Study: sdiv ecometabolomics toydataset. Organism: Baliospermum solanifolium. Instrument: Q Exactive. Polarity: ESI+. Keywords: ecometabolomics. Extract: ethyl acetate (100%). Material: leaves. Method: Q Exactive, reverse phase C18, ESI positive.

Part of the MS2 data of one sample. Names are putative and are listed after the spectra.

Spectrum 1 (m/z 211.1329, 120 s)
strong (>30%): 81.0342 [C5H5O+ (loss of C7H14O2)] 81.0704 [C6H9+ (loss of C6H10O3)] 83.0498 [C5H7O+ (loss of C7H12O2)] 83.0863 [C6H11+ (loss of C6H8O3)] 91.0549 [C7H7+ (loss of C5H12O3)] 95.0496 [C6H7O+ (loss of C6H12O2)] 107.0859 [C8H11+ (loss of C4H8O3)] 193.1221 [C12H17O2+ (loss of H2O)] 211.1323 [C12H19O3+ (precursor)]
medium (5-30%): 55.0551 [C4H7+ (loss of C8H12O3)] 67.0549 [C5H7+ (loss of C7H12O3)] 69.0704 [C5H9+ (loss of C7H10O3)] 71.0498 [C4H7O+ (loss of C8H12O2)] 79.0549 [C6H7+ (loss of C6H12O3)] 93.0704 [C7H9+ (loss of C5H10O3)] 95.0861 [C7H11+ (loss of C5H8O3)] 105.0702 [C8H9+ (loss of C4H10O3)] 111.0807 [C7H11O+ (loss of C5H8O2)] 119.0858 [C9H11+ (loss of C3H8O3)] 121.1017 [C9H13+ (loss of C3H6O3)] 125.0965 [C8H13O+ (loss of C4H6O2)] 131.0858 [C10H11+ (loss of C2H8O3)] 133.1013 [C10H13+ (loss of C2H6O3)] 147.1167 [C11H15+ (loss of CH2O2 + H2O)] 149.0959 [C10H13O+ (loss of C2H6O2)] 157.1012 [C12H13+ (loss of 3 H2O)] 175.1118 [C12H15O+ (loss of 2 H2O)] 175.1477
Spectrum 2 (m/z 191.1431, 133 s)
strong (>30%): 71.0500 [C4H7O+ (loss of C9H12)] 105.0702 [C8H9+ (loss of C5H10O)] 107.0859 [C8H11+ (loss of C5H8O)] 109.1016 [C8H13+ (loss of C5H6O)] 121.1014 [C9H13+ (loss of C4H6O)] 123.0807 [C8H11O+ (loss of C5H8)] 131.0854 [C10H11+ (loss of C3H8O)] 133.1012 [C10H13+ (loss of C3H6O)] 173.1329 [C13H17+ (loss of H2O)] 191.1431 [C13H19O+ (precursor)]
medium (5-30%): 67.0550 [C5H7+ (loss of C8H12O)] 85.0654 [C5H9O+ (loss of C8H10)] 91.0549 [C7H7+ (loss of C6H12O)] 93.0705 [C7H9+ (loss of C6H10O)] 95.0861 [C7H11+ (loss of C6H8O)] 97.0652 [C6H9O+ (loss of C7H10)] 105.9633 119.0856 [C9H11+ (loss of C4H8O)] 135.0804 [C9H11O+ (loss of C4H8)] 145.1011 [C11H13+ (loss of C2H6O)] 147.1170 [C11H15+ (loss of C2H4O)] 149.0957 [C10H13O+ (loss of C3H6)] 149.1326 [C11H17+ (loss of C2H2O)] 158.1092
weak (<5%): 79.0549 [C6H7+ (loss of C7H12O)] 81.0707 [C6H9+ (loss of C7H10O)] 109.0652 [C7H9O+ (loss of C6H10)] 111.0804 [C7H11O+ (loss of C6H8)]
Spectrum 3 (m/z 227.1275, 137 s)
strong (>30%): 93.0704 [C7H9+ (loss of C5H10O4)] 95.0861 [C7H11+ (loss of C5H8O4)] 135.1168 [C10H15+ (loss of C2H4O4)] 145.1011 [C11H13+ (loss of CH6O4)] 163.1116 [C11H15O+ (loss of CH2O2 + H2O)] 227.1276 [C12H19O4+ (precursor)]
medium (5-30%): 55.0550 [C4H7+ (loss of C8H12O4)] 67.0548 [C5H7+ (loss of C7H12O4)] 69.0706 [C5H9+ (loss of C7H10O4)] 79.0549 [C6H7+ (loss of C6H12O4)] 81.0705 [C6H9+ (loss of C6H10O4)] 83.0861 [C6H11+ (loss of C6H8O4)] 90.9773 97.0653 [C6H9O+ (loss of C6H10O3)] 99.0445 [C5H7O2+ (loss of C7H12O2)] 107.0494 [C7H7O+ (loss of C5H12O3)] 107.0859 [C8H11+ (loss of C4H8O4)] 117.0700 [C9H9+ (loss of C3H10O4)] 119.0860 [C9H11+ (loss of C3H8O4)] 121.0648 [C8H9O+ (loss of C4H10O3)] 121.1012 [C9H13+ (loss of C3H6O4)] 181.1222 [C11H17O2+ (loss of CH2O2)]
Spectrum 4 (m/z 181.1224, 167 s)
strong (>30%): 181.1225 [C11H17O2+ (precursor)]
medium (5-30%): 95.0861 [C7H11+ (loss of C4H6O2)] 107.0861 [C8H11+ (loss of C3H6O2)] 121.1015 [C9H13+ (loss of C2H4O2)] 135.1171 [C10H15+ (loss of CH2O2)] 145.1014 [C11H13+ (loss of 2 H2O)] 163.1119 [C11H15O+ (loss of H2O)]
weak (<5%): 59.0502 [C3H7O+ (loss of C8H10O)] 69.0707 [C5H9+ (loss of C6H8O2)] 79.0550 [C6H7+ (loss of C5H10O2)] 81.0706 [C6H9+ (loss of C5H8O2)] 84.9605 93.0706 [C7H9+ (loss of C4H8O2)] 109.1018 [C8H13+ (loss of C3H4O2)] 119.0860 [C9H11+ (loss of C2H6O2)] 121.0652 [C8H9O+ (loss of C3H8O)] 123.0808 [C8H11O+ (loss of C3H6O)] 125.0601 [C7H9O2+ (loss of C4H8)] 137.1327 [C10H17+ (loss of CO2)] 139.0754 [C8H11O2+ (loss of C3H6)] 153.1272 [C10H17O+ (loss of CO)]
Spectrum 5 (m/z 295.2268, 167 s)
strong (>30%): 67.0552 [C5H7+] 71.0865 [C5H11+] 81.0708 [C6H9+] 99.0811 [C6H11O+ (loss of C12H20O2)] 277.2163 [C18H29O2+ (loss of H2O)] 295.2274 [C18H31O3+ (precursor)]
medium (5-30%): 55.0552 [C4H7+] 69.0708 [C5H9+] 79.0550 [C6H7+] 83.0863 [C6H11+] 91.0549 [C7H7+] 93.0706 [C7H9+] 95.0861 [C7H11+] 97.1018 [C7H13+ (loss of C11H18O3)] 105.0703 [C8H9+ (loss of C10H22O3)] 107.0861 [C8H11+ (loss of C10H20O3)] 109.1017 [C8H13+ (loss of C10H18O3)] 119.0857 [C9H11+ (loss of C9H20O3)] 121.1014 [C9H13+ (loss of C9H18O3)] 125.0962 [C8H13O+ (loss of C10H18O2)] 133.1018 [C10H13+ (loss of C8H18O3)] 135.1172 [C10H15+ (loss of C8H16O3)] 147.1167 [C11H15+ (loss of C7H16O3)] 151.1120 [C10H15O+ (loss of C8H16O2)] 161.1325 [C12H17+ (loss of C6H14O3)] 163.1118 [C11H15O+ (loss of C7H16O2)] 179.1429 [C12H19O+ (loss of C6H12O2)] 259.2055
Spectrum 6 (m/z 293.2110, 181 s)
strong (>30%): 107.0861 [C8H11+ (loss of C10H18O3)] 275.2010 [C18H27O2+ (loss of H2O)]
medium (5-30%): 57.0345 [C3H5O+] 67.0553 [C5H7+] 79.0551 [C6H7+] 81.0706 [C6H9+] 83.0862 [C6H11+] 91.0548 [C7H7+] 93.0706 [C7H9+] 95.0498 [C6H7O+ (loss of C12H22O2)] 95.0862 [C7H11+ (loss of C11H18O3)] 97.1018 [C7H13+ (loss of C11H16O3)] 105.0704 [C8H9+ (loss of C10H20O3)] 109.1018 [C8H13+ (loss of C10H16O3)] 119.0860 [C9H11+ (loss of C9H18O3)] 121.1017 [C9H13+ (loss of C9H16O3)] 125.0964 [C8H13O+ (loss of C10H16O2)] 133.1015 [C10H13+ (loss of C8H16O3)] 145.1013 [C11H13+ (loss of C7H16O3)] 147.1168 [C11H15+ (loss of C7H14O3)] 159.1172 [C12H15+ (loss of C6H14O3)] 161.1329 [C12H17+ (loss of C6H12O3)] 185.1326 203.1433 [C14H19O+ (loss of C4H10O2)] 219.1754 [C15H23O+ (loss of C3H6O2)] 221.1539 [C14H21O2+ (loss of C4H8O)] 257.1893 293.2115 [C18H29O3+ (precursor)]
Spectrum 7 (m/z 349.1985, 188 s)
strong (>30%): 207.0990 [C10H16NaO3+ (loss of C8H14O2)] 349.1984 [C18H30NaO5+ (precursor)]
medium (5-30%): 203.1411 [C12H20NaO+ (loss of C6H10O4)] 208.1069 261.1453 262.1536
weak (<5%): 244.1428
Spectrum 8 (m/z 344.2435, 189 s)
strong (>30%): 57.0344 [C3H5O+] 67.0552 [C5H7+] 69.0707 [C5H9+] 71.0500 [C4H7O+] 79.0550 [C6H7+] 81.0707 [C6H9+] 83.0499 [C5H7O+] 91.0549 [C7H7+] 93.0706 [C7H9+] 95.0861 [C7H11+] 105.0705 [C8H9+] 107.0861 [C8H11+] 119.0859 [C9H11+] 121.1016 [C9H13+] 139.1119 [C9H15O+] 167.1068 [C10H15O2+ (loss of C8H19NO3)]
medium (5-30%): 55.0552 [C4H7+] 69.0344 [C4H5O+] 71.0135 [C3H3O2+] 81.0340 [C5H5O+] 83.0864 [C6H11+] 95.0498 [C6H7O+] 109.1018 [C8H13+] 125.0963 [C8H13O+] 131.0857 [C10H11+] 133.1012 [C10H13+] 147.1171 [C11H15+ (loss of C7H19NO5)] 149.0964 [C10H13O+ (loss of C8H21NO4)]
Spectrum 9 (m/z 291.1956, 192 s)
strong (>30%): 57.0344 [C3H5O+] 67.0551 [C5H7+] 79.0550 [C6H7+] 81.0706 [C6H9+] 85.0656 [C5H9O+] 91.0548 [C7H7+] 93.0706 [C7H9+ (loss of C11H18O3)] 95.0861 [C7H11+ (loss of C11H16O3)] 105.0702 [C8H9+ (loss of C10H18O3)] 109.0653 [C7H9O+ (loss of C11H18O2)] 117.0701 [C9H9+ (loss of C9H18O3)] 119.0858 [C9H11+ (loss of C9H16O3)] 131.0856 [C10H11+ (loss of C8H16O3)] 133.1012 [C10H13+ (loss of C8H14O3)] 135.0807 [C9H11O+ (loss of C9H16O2)] 145.1012 [C11H13+ (loss of C7H14O3)] 147.0806 [C10H11O+ (loss of C8H16O2)] 157.1017 [C12H13+ (loss of C6H14O3)] 217.1590 [C15H21O+ (loss of C3H6O2)] 273.1850 [C18H25O2+ (loss of H2O)] 291.1953 [C18H27O3+ (precursor)]
medium (5-30%): 107.0862 [C8H11+ (loss of C10H16O3)] 129.0702 [C10H9+ (loss of C8H18O3)] 143.0857 [C11H11+ (loss of C7H16O3)] 159.1173 [C12H15+ (loss of C6H12O3)] 161.0965 [C11H13O+ (loss of C7H14O2)] 199.1481 [C15H19+ (loss of C3H8O3)] 255.1742
Spectrum 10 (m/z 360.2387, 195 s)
strong (>30%): 67.0552 [C5H7+] 79.0552 [C6H7+] 81.0708 [C6H9+] 82.0422 91.0550 [C7H7+] 93.0706 [C7H9+] 95.0864 [C7H11+] 105.0706 [C8H9+] 107.0862 [C8H11+] 119.0861 [C9H11+]
medium (5-30%): 55.0553 [C4H7+] 69.0345 [C4H5O+] 69.0709 [C5H9+] 71.0501 [C4H7O+] 81.0344 [C5H5O+] 83.0499 [C5H7O+] 83.0865 [C6H11+] 95.0499 [C6H7O+] 109.0656 [C7H9O+] 109.1019 [C8H13+] 117.0704 [C9H9+] 121.1019 [C9H13+] 131.0858 [C10H11+] 133.1016 [C10H13+] 136.0884 145.1018 [C11H13+] 147.1176 [C11H15+] 275.2013
Spectrum 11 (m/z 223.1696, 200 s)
strong (>30%): 81.0708 [C6H9+ (loss of C8H14O2)] 95.0863 [C7H11+ (loss of C7H12O2)] 109.1018 [C8H13+ (loss of C6H10O2)]
medium (5-30%): 67.0552 [C5H7+ (loss of C9H16O2)] 79.0551 [C6H7+ (loss of C8H16O2)] 93.0707 [C7H9+ (loss of C7H14O2)] 107.0861 [C8H11+ (loss of C6H12O2)] 121.1017 [C9H13+ (loss of C5H10O2)] 163.1488 [C12H19+ (loss of C2H4O2)] 223.1702 [C14H23O2+ (precursor)]
Spectrum 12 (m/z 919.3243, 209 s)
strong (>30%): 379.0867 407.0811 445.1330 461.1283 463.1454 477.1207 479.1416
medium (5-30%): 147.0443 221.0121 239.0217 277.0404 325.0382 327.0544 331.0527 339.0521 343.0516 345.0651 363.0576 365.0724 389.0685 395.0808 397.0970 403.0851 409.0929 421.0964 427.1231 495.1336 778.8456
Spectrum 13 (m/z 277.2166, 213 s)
strong (>30%): 67.0552 [C5H7+] 79.0550 [C6H7+ (loss of C12H22O2)] 81.0707 [C6H9+ (loss of C12H20O2)] 93.0706 [C7H9+ (loss of C11H20O2)] 95.0862 [C7H11+ (loss of C11H18O2)] 107.0861 [C8H11+ (loss of C10H18O2)] 121.1016 [C9H13+ (loss of C9H16O2)] 135.1171 [C10H15+ (loss of C8H14O2)] 277.2162 [C18H29O2+ (precursor)]
medium (5-30%): 55.0552 [C4H7+] 69.0708 [C5H9+] 83.0863 [C6H11+ (loss of C12H18O2)] 91.0550 [C7H7+ (loss of C11H22O2)] 97.1017 [C7H13+ (loss of C11H16O2)] 99.0809 [C6H11O+ (loss of C12H18O)] 105.0703 [C8H9+ (loss of C10H20O2)] 109.1018 [C8H13+ (loss of C10H16O2)] 117.0706 [C9H9+ (loss of C9H20O2)] 119.0858 [C9H11+ (loss of C9H18O2)] 133.1016 [C10H13+ (loss of C8H16O2)] 143.0859 [C11H11+ (loss of C7H18O2)] 145.1013 [C11H13+ (loss of C7H16O2)] 147.1167 [C11H15+ (loss of C7H14O2)] 149.1329 [C11H17+ (loss of C7H12O2)] 161.1324 [C12H17+ (loss of C6H12O2)] 163.1479 [C12H19+ (loss of C6H10O2)] 175.1116 [C12H15O+ (loss of C6H14O)] 221.1539 [C14H21O2+ (loss of C4H8)]
Spectrum 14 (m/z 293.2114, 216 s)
strong (>30%): 67.0551 [C5H7+] 81.0706 [C6H9+] 95.0498 [C6H7O+ (loss of C12H22O2)] 95.0861 [C7H11+ (loss of C11H18O3)] 275.2006 [C18H27O2+ (loss of H2O)] 293.2109 [C18H29O3+ (precursor)]
medium (5-30%): 55.0552 [C4H7+] 69.0708 [C5H9+] 79.0550 [C6H7+] 83.0865 [C6H11+] 91.0548 [C7H7+] 93.0706 [C7H9+] 105.0706 [C8H9+ (loss of C10H20O3)] 107.0861 [C8H11+ (loss of C10H18O3)] 109.1015 [C8H13+ (loss of C10H16O3)] 111.0810 [C7H11O+ (loss of C11H18O2)] 119.0858 [C9H11+ (loss of C9H18O3)] 121.1015 [C9H13+ (loss of C9H16O3)] 131.0857 [C10H11+ (loss of C8H18O3)] 133.1015 [C10H13+ (loss of C8H16O3)] 137.0962 [C9H13O+ (loss of C9H16O2)] 145.1011 [C11H13+ (loss of C7H16O3)] 147.1169 [C11H15+ (loss of C7H14O3)] 149.0967 [C10H13O+ (loss of C8H16O2)] 151.1122 [C10H15O+ (loss of C8H14O2)] 159.1172 [C12H15+ (loss of C6H14O3)] 163.1119 [C11H15O+ (loss of C7H14O2)] 223.1328 [C13H19O3+ (loss of C5H10)]
Spectrum 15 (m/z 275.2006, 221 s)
strong (>30%): 105.0702 [C8H9+ (loss of C10H18O2)] 119.0859 [C9H11+ (loss of C9H16O2)] 147.1167 [C11H15+ (loss of C7H12O2)] 275.2003 [C18H27O2+ (precursor)]
medium (5-30%): 69.0709 [C5H9+] 79.0548 [C6H7+ (loss of C12H20O2)] 81.0705 [C6H9+ (loss of C12H18O2)] 91.0547 [C7H7+ (loss of C11H20O2)] 93.0705 [C7H9+ (loss of C11H18O2)] 95.0860 [C7H11+ (loss of C11H16O2)] 107.0494 [C7H7O+ (loss of C11H20O)] 131.0855 [C10H11+ (loss of C8H16O2)] 133.1011 [C10H13+ (loss of C8H14O2)] 145.1013 [C11H13+ (loss of C7H14O2)] 159.1169 [C12H15+ (loss of C6H12O2)] 184.0227 257.1885
Spectrum 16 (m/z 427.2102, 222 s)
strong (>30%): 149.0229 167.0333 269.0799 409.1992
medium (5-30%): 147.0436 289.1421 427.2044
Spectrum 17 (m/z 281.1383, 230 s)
strong (>30%): 107.0859 [C8H11+ (loss of C7H10O5)] 135.0805 [C9H11O+ (loss of C6H10O4)] 147.0441 [C9H7O2+ (loss of C6H14O3)] 161.0234 263.0703
medium (5-30%): 57.0345 [C3H5O+] 61.0294 [C2H5O2+] 69.0344 [C4H5O+] 83.0498 [C5H7O+ (loss of C10H14O4)] 85.0292 [C4H5O2+ (loss of C11H16O3)] 91.0551 [C7H7+ (loss of C8H14O5)] 119.0495 [C8H7O+ (loss of C7H14O4)] 129.0545 [C6H9O3+ (loss of C9H12O2)] 133.0285 [C8H5O2+ (loss of C7H16O3)] 179.0340 [C9H7O4+ (loss of C6H14O)] 187.0392
weak (<5%): 91.0397 [C3H7O3+ (loss of C12H14O2)] 111.0447 [C6H7O2+ (loss of C9H14O3)] 119.0858 [C9H11+ (loss of C6H10O5)] 147.0648 [C6H11O4+ (loss of C9H10O)] 235.0754
Spectrum 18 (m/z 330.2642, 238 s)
strong (>30%): 55.0551 [C4H7+] 67.0551 [C5H7+] 69.0709 [C5H9+] 79.0550 [C6H7+] 81.0707 [C6H9+] 83.0863 [C6H11+] 93.0706 [C7H9+] 95.0863 [C7H11+] 98.9845 107.0860 [C8H11+] 109.1018 [C8H13+] 149.1325 [C11H17+ (loss of C7H19NO4)] 173.1174 [C9H17O3+ (loss of C9H19NO)] 195.1382 277.2164 [C18H29O2+ (loss of 2 H2O + NH3)] 295.2278 [C18H31O3+ (loss of H2O + NH3)]
medium (5-30%): 83.0500 [C5H7O+] 91.0549 [C7H7+] 97.0656 [C6H9O+] 99.0811 [C6H11O+] 105.0703 [C8H9+] 119.0859 [C9H11+] 121.1017 [C9H13+] 125.0963 [C8H13O+] 133.1015 [C10H13+ (loss of C8H23NO4)] 135.1169 [C10H15+ (loss of C8H21NO4)] 139.1121 [C9H15O+ (loss of C9H21NO3)] 155.1075 [C9H15O2+ (loss of C9H21NO2)]
Spectrum 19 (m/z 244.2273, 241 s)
strong (>30%): 62.0609 [C2H8NO+ (loss of C12H22O)]
medium (5-30%): 57.0708 [C4H9+ (loss of C10H21NO2)] 71.0864 [C5H11+ (loss of C9H19NO2)] 85.1020 [C6H13+ (loss of C8H17NO2)] 95.0861 [C7H11+ (loss of C7H19NO2)] 227.2001 244.2271 [C14H30NO2+ (precursor)]
weak (<5%): 226.2166 [C14H28NO+ (loss of H2O)]
Spectrum 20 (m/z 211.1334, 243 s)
strong (>30%): 81.0344 [C5H5O+ (loss of C7H14O2)] 83.0501 [C5H7O+ (loss of C7H12O2)] 83.0863 [C6H11+ (loss of C6H8O3)] 95.0498 [C6H7O+ (loss of C6H12O2)] 157.1015 [C12H13+ (loss of 3 H2O)] 175.1124 [C12H15O+ (loss of 2 H2O)] 193.1232 [C12H17O2+ (loss of H2O)]
medium (5-30%): 55.0552 [C4H7+ (loss of C8H12O3)] 67.0551 [C5H7+ (loss of C7H12O3)] 69.0343 [C4H5O+ (loss of C8H14O2)] 71.0494 [C4H7O+ (loss of C8H12O2)] 79.0550 [C6H7+ (loss of C6H12O3)] 81.0707 [C6H9+ (loss of C6H10O3)] 91.0550 [C7H7+ (loss of C5H12O3)] 93.0708 [C7H9+ (loss of C5H10O3)] 95.0863 [C7H11+ (loss of C5H8O3)] 105.0705 [C8H9+ (loss of C4H10O3)] 109.0654 [C7H9O+ (loss of C5H10O2)] 111.0808 [C7H11O+ (loss of C5H8O2)] 119.0859 [C9H11+ (loss of C3H8O3)] 121.0652 [C8H9O+ (loss of C4H10O2)] 121.1021 [C9H13+ (loss of C3H6O3)] 129.0703 [C10H9+ (loss of C2H10O3)] 133.1017 [C10H13+ (loss of C2H6O3)] 147.1176 [C11H15+ (loss of CH2O2 + H2O)] 165.1281 [C11H17O+ (loss of CH2O2)] 211.1332 [C12H19O3+ (precursor)]
weak (<5%): 126.1610
Spectrum 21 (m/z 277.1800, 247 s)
strong (>30%): 137.0598 [C8H9O2+ (loss of C9H16O)]
medium (5-30%): 81.0706 [C6H9+ (loss of C11H16O3)] 109.0651 [C7H9O+ (loss of C10H16O2)] 111.0445 [C6H7O2+ (loss of C11H18O)] 175.1121 [C12H15O+ (loss of C5H10O2)] 231.1749 [C16H23O+ (loss of CH2O2)] 249.1837 277.1796 [C17H25O3+ (precursor)]
Spectrum 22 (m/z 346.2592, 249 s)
strong (>30%): 67.0551 [C5H7+] 83.0498 [C5H7O+] 109.1016 [C8H13+] 139.1119 [C9H15O+] 173.1173 [C9H17O3+ (loss of C9H19NO2)]
medium (5-30%): 55.0552 [C4H7+] 57.0343 [C3H5O+] 69.0344 [C4H5O+] 69.0708 [C5H9+] 71.0499 [C4H7O+] 79.0550 [C6H7+] 81.0341 [C5H5O+] 81.0707 [C6H9+] 83.0864 [C6H11+] 85.0654 [C5H9O+] 91.0548 [C7H7+] 93.0705 [C7H9+] 95.0498 [C6H7O+] 95.0862 [C7H11+] 97.0654 [C6H9O+] 97.1017 [C7H13+] 111.0808 [C7H11O+] 113.0600 [C6H9O2+] 119.0857 [C9H11+] 121.1014 [C9H13+] 155.1065 [C9H15O2+ (loss of C9H21NO3)] 163.1485 [C12H19+ (loss of C6H17NO5)] 311.2233 [C18H31O4+ (loss of H2O + NH3)]

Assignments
1 (211.1329): Composition C12H19O3+; not identified further.
2 (191.1431): Composition C13H19O+; not identified further. (p = 1.00)
3 (227.1275): Likely formula C12H18O4 ([M+H]+, ion C12H19O4+). (p = 0.91)
4 (181.1224): Putatively Dihydroactinidiolide (C11H16O2, [M+H]+): CC1(C)CCCC2(C)OC(=O)C=C12. Compound class: Organoheterocyclic compounds > Benzofurans.
5 (295.2268): Composition C18H31O3+; not identified further. (p = 1.00)
6 (293.2110): Composition C18H29O3+; not identified further.
7 (349.1985): Likely formula C18H30O5 ([M+Na]+, ion C18H30NaO5+).
8 (344.2435): Likely formula C18H30O5 ([M+NH4]+, ion C18H34NO5+). (p = 0.97)
9 (291.1956): Composition C18H27O3+; not identified further. (p = 1.00)
10 (360.2387): Likely formula C18H30O6 ([M+NH4]+, ion C18H34NO6+).
11 (223.1696): Composition C14H23O2+; not identified further.
12 (919.3243): Not annotated.
13 (277.2166): Composition C18H29O2+; not identified further.
14 (293.2114): Composition C18H29O3+; not identified further. Class: Fatty Acyls. (p = 1.00)
15 (275.2006): Composition C18H27O2+; not identified further.
16 (427.2102): Unknown.
17 (281.1383): Composition C15H21O5+; not identified further.
18 (330.2642): Likely formula C18H32O4 ([M+NH4]+, ion C18H36NO4+). (p = 0.98)
19 (244.2273): N-lauroylethanolamine, CCCCCCCCCCCC(=O)NCCO or a close isomer (C14H29NO2, [M+H]+). (p = 0.93).
Structure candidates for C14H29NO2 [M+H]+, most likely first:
  0.93 N-lauroylethanolamine, CCCCCCCCCCCC(=O)NCCO
  0.07 none of these
20 (211.1334): Composition C12H19O3+; not identified further. (p = 1.00)
21 (277.1800): Composition C17H25O3+; not identified further.
22 (346.2592): Likely formula C18H32O5 ([M+NH4]+, ion C18H36NO5+). (p = 0.98)
